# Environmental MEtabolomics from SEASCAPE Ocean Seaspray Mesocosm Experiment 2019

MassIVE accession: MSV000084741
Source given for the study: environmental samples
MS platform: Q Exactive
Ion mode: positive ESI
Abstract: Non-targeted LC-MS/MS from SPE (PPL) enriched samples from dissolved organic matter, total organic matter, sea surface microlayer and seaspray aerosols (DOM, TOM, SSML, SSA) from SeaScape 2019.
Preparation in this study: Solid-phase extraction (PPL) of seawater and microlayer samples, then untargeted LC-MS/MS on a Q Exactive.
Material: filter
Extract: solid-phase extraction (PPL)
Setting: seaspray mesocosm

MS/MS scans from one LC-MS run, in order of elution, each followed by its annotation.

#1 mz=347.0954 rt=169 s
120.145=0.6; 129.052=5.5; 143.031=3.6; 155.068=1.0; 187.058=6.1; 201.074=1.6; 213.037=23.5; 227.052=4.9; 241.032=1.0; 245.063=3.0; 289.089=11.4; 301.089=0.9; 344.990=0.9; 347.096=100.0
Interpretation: C12H20NaO10+; most likely C12H20O10 as [M+Na]+. No structure assigned.

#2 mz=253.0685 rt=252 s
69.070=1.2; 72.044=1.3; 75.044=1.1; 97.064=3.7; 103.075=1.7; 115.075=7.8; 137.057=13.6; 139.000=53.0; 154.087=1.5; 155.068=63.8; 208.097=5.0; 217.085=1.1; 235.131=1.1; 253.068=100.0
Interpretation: Fragment formulas: 155.068 C6H12NaO3+, 139.000 C4H4NaO4+, 137.057 C6H10NaO2+, 115.075 C6H11O2+, 97.064 C6H9O+. C10H14NaO6+; most likely C10H14O6 as [M+Na]+. No structure assigned.

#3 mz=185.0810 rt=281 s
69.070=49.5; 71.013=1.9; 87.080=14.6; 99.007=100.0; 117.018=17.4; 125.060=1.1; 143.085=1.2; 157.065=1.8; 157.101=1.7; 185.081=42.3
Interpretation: The ion is C9H13O4+.

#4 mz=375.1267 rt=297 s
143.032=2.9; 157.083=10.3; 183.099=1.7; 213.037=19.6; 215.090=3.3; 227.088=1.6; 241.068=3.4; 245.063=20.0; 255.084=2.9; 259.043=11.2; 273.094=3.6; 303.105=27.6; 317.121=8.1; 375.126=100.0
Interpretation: Fragments: 303.105 C11H20NaO8+, 259.043 C8H12NaO8+, 245.063 C8H14NaO7+, 213.037 C7H10NaO6+. C14H24NaO10+; most likely C14H24O10 as [M+Na]+. No structure assigned. Likely class: Carboxylic acids and derivatives.

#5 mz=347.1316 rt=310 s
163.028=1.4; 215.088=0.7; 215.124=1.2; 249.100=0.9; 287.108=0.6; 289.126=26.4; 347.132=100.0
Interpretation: C13H24NaO9+; most likely C13H24O9 as [M+Na]+. No structure assigned.
Candidates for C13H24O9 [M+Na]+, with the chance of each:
COC(=O)COCCOCCOCCOCCOCC(=O)O, p=48%
COCCOCCOCCOCCOC(=O)COCC(=O)O, p=3%
something else, p=49%

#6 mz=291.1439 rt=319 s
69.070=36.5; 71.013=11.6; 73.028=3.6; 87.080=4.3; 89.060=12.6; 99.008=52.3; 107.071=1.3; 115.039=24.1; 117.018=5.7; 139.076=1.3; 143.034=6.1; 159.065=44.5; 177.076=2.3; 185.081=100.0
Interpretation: C13H23O7+; most likely C13H22O7 as [M+H]+. No structure assigned.
Candidates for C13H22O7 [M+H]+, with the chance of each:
15-ethyl-1,4,7,10,13-pentaoxacyclohexadecane-14,16-dione, CCC1C(=O)OCCOCCOCCOCCOC1=O, p=23%
something else, p=77%

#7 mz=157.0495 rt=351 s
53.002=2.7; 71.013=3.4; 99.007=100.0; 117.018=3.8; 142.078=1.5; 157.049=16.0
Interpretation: The ion is C7H9O4+.

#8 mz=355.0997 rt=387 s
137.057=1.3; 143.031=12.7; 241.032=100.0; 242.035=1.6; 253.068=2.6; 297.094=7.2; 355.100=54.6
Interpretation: C14H20NaO9+; most likely C14H20O9 as [M+Na]+. No structure assigned.

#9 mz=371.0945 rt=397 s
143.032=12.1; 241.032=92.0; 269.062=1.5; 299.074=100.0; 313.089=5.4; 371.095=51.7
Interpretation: C14H20NaO10+; most likely C14H20O10 as [M+Na]+. No structure assigned. Likely class: Carboxylic acids and derivatives.

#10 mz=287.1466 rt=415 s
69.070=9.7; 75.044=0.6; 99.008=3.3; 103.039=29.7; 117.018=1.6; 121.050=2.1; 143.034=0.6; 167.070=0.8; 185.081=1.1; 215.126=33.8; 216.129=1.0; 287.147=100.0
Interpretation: C12H24NaO6+; most likely C12H24O6 as [M+Na]+. No structure assigned. Likely class: Carboxylic acids and derivatives.
Candidates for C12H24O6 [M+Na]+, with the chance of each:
3-[2-[2-(2-propoxyethoxy)ethoxy]ethoxy]propanoic acid, CCCOCCOCCOCCOCCC(=O)O, p=24%
something else, p=76%

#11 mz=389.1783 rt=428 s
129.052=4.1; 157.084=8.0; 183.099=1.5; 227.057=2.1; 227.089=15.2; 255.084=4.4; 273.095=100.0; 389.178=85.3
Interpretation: C16H30NaO9+; most likely C16H30O9 as [M+Na]+. No structure assigned. Likely class: Hydroxy acids and derivatives.
Candidates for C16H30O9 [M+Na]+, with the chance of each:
CCOCCOCCOC(=O)CC(O)C(=O)OCCOCCOCC (in silico), p=14%
CCOCCOCCOC(=O)COCC(=O)OCCOCCOCC, p=4%
something else, p=82%

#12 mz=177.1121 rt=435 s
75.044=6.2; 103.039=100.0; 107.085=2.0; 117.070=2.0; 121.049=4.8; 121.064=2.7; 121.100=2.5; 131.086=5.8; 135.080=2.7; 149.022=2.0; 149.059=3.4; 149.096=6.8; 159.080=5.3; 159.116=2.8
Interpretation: C8H17O4+; most likely C8H16O4 as [M+H]+. No structure assigned.
Candidates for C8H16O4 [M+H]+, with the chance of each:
(2-butoxyethoxy)acetic acid, CCCCOCCOCC(=O)O, p=19%
2-butoxyethyl 2-hydroxyacetate, CCCCOCCOC(=O)CO, p=3%
something else, p=78%
